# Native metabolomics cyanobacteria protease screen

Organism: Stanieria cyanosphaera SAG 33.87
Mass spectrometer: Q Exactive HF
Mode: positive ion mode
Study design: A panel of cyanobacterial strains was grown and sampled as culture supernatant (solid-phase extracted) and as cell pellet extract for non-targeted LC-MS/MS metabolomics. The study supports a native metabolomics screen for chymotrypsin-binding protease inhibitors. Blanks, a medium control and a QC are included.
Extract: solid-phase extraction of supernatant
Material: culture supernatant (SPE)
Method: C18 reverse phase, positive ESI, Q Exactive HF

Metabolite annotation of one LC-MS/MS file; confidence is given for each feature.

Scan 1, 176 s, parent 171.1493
strong (>30%): 89.071 [C3H9N2O+ (C6H10 lost)] 171.149 [precursor] 72.045 [C3H6NO+ (C6H13N lost)]
medium (5-30%): 83.086 [C6H11+ (C3H8N2O lost)] 55.055 [C4H7+ (C5H12N2O lost)]
-> C9H19N2O+; most likely C9H18N2O as [M+H]+. No structure assigned.
Ranked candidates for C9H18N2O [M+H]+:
  3-Cyclohexyl-1,1-dimethylurea, CN(C)C(=O)NC1CCCCC1, p=0.28
  other, p=0.72

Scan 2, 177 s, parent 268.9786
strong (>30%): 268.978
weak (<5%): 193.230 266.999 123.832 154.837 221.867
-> No confident match or formula.

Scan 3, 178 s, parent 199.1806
strong (>30%): 74.097 [C4H12N+ (C7H11NO lost)]
medium (5-30%): 100.076 [C5H10NO+ (C6H13N lost)] 199.181 [precursor] 140.107 [C8H14NO+ (C3H9N lost)] 194.944 157.134 [C8H17N2O+ (C3H6 lost)] 83.086 [C6H11+ (C5H12N2O lost)]
weak (<5%): 193.947 72.045 [C3H6NO+ (C8H17N lost)] 69.070
-> C11H23N2O+; most likely C11H22N2O as [M+H]+. No structure assigned. Class: Organic carbonic acids and derivatives.
Ranked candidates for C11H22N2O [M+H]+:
  3-cyclohexyl-1,1-diethylurea, CCN(CC)C(=O)NC1CCCCC1, p=0.20
  other, p=0.80

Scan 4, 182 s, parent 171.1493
strong (>30%): 89.071 [C3H9N2O+ (C6H10 lost)] 171.149 [precursor] 72.045 [C3H6NO+ (C6H13N lost)]
medium (5-30%): 83.086 [C6H11+ (C3H8N2O lost)] 55.055 [C4H7+ (C5H12N2O lost)]
-> C9H19N2O+; most likely C9H18N2O as [M+H]+. No structure assigned.
Ranked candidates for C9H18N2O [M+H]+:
  3-Cyclohexyl-1,1-dimethylurea, CN(C)C(=O)NC1CCCCC1, p=0.28
  other, p=0.72

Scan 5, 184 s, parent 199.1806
strong (>30%): 74.097 [C4H12N+ (C7H11NO lost)]
medium (5-30%): 100.076 [C5H10NO+ (C6H13N lost)] 199.181 [precursor] 194.944 140.107 [C8H14NO+ (C3H9N lost)] 193.947 72.045 [C3H6NO+ (C8H17N lost)] 83.086 [C6H11+ (C5H12N2O lost)]
weak (<5%): 69.071 157.134
-> C11H23N2O+; most likely C11H22N2O as [M+H]+. No structure assigned. Class: Organic carbonic acids and derivatives.
Ranked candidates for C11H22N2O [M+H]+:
  3-cyclohexyl-1,1-diethylurea, CCN(CC)C(=O)NC1CCCCC1, p=0.20
  other, p=0.80

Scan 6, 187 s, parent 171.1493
strong (>30%): 89.071 [C3H9N2O+ (C6H10 lost)] 72.045 [C3H6NO+ (C6H13N lost)] 171.149 [precursor]
medium (5-30%): 83.086 [C6H11+ (C3H8N2O lost)] 55.055 [C4H7+ (C5H12N2O lost)]
-> C9H19N2O+; most likely C9H18N2O as [M+H]+. No structure assigned.
Ranked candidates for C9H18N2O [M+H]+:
  3-Cyclohexyl-1,1-dimethylurea, CN(C)C(=O)NC1CCCCC1, p=0.28
  other, p=0.72

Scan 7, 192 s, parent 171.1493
strong (>30%): 89.071 [C3H9N2O+ (C6H10 lost)] 72.045 [C3H6NO+ (C6H13N lost)] 171.149 [precursor]
medium (5-30%): 83.086 [C6H11+ (C3H8N2O lost)] 55.055 [C4H7+ (C5H12N2O lost)] 123.056
weak (<5%): 165.987
-> C9H19N2O+; most likely C9H18N2O as [M+H]+. No structure assigned.
Ranked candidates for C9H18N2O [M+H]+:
  3-Cyclohexyl-1,1-dimethylurea, CN(C)C(=O)NC1CCCCC1, p=0.28
  other, p=0.72

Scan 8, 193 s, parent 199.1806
strong (>30%): 74.097 [C4H12N+ (C7H11NO lost)] 100.076 [C5H10NO+ (C6H13N lost)]
medium (5-30%): 199.180 [precursor] 194.944 83.086 [C6H11+ (C5H12N2O lost)] 193.947 72.045 [C3H6NO+ (C8H17N lost)]
weak (<5%): 140.108 69.070
-> C11H23N2O+; most likely C11H22N2O as [M+H]+. No structure assigned. Class: Organic carbonic acids and derivatives.
Ranked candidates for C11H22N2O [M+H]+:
  3-cyclohexyl-1,1-diethylurea, CCN(CC)C(=O)NC1CCCCC1, p=0.20
  other, p=0.80

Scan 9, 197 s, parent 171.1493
strong (>30%): 89.071 [C3H9N2O+ (C6H10 lost)] 72.045 [C3H6NO+ (C6H13N lost)] 171.149 [precursor]
medium (5-30%): 83.086 [C6H11+ (C3H8N2O lost)] 55.055 [C4H7+ (C5H12N2O lost)]
-> C9H19N2O+; most likely C9H18N2O as [M+H]+. No structure assigned.
Ranked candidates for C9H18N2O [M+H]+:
  3-Cyclohexyl-1,1-dimethylurea, CN(C)C(=O)NC1CCCCC1, p=0.28
  other, p=0.72

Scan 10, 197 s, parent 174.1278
strong (>30%): 174.128 [precursor]
medium (5-30%): 132.081 [C9H10N+ (C3H6 lost)] 57.071 [C4H9+ (C8H7N lost)] 89.964 111.068 117.959 118.065 [C8H8N+ (C4H8 lost)] 159.104 [C11H13N+•] 135.969 145.089 [C10H11N+•]
-> C12H16N+; most likely C12H15N as [M+H]+. No structure assigned.
Ranked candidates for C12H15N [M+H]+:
  2,2,4-Trimethyl-1,2-dihydroquinoline, CC1=CC(C)(C)Nc2ccccc21, p=0.44
  3-tert-butyl-1H-indole, CC(C)(C)c1c[nH]c2ccccc12, p=0.10
  2-tert-butyl-3H-indole, CC(C)(C)C1=Nc2ccccc2C1, p=0.09
  other, p=0.37

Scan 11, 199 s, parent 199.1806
strong (>30%): 74.097 [C4H12N+ (C7H11NO lost)]
medium (5-30%): 100.076 [C5H10NO+ (C6H13N lost)] 199.180 [precursor] 194.944 83.086 [C6H11+ (C5H12N2O lost)] 72.045 [C3H6NO+ (C8H17N lost)]
weak (<5%): 55.055 [C4H7+ (C7H16N2O lost)] 193.947
-> C11H23N2O+; most likely C11H22N2O as [M+H]+. No structure assigned. Class: Organic carbonic acids and derivatives.
Ranked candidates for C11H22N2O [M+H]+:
  3-cyclohexyl-1,1-diethylurea, CCN(CC)C(=O)NC1CCCCC1, p=0.20
  other, p=0.80

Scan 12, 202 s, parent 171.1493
strong (>30%): 89.071 [C3H9N2O+ (C6H10 lost)] 171.149 [precursor] 72.045 [C3H6NO+ (C6H13N lost)]
medium (5-30%): 83.086 [C6H11+ (C3H8N2O lost)] 55.055 [C4H7+ (C5H12N2O lost)]
-> C9H19N2O+; most likely C9H18N2O as [M+H]+. No structure assigned.
Ranked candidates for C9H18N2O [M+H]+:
  3-Cyclohexyl-1,1-dimethylurea, CN(C)C(=O)NC1CCCCC1, p=0.28
  other, p=0.72
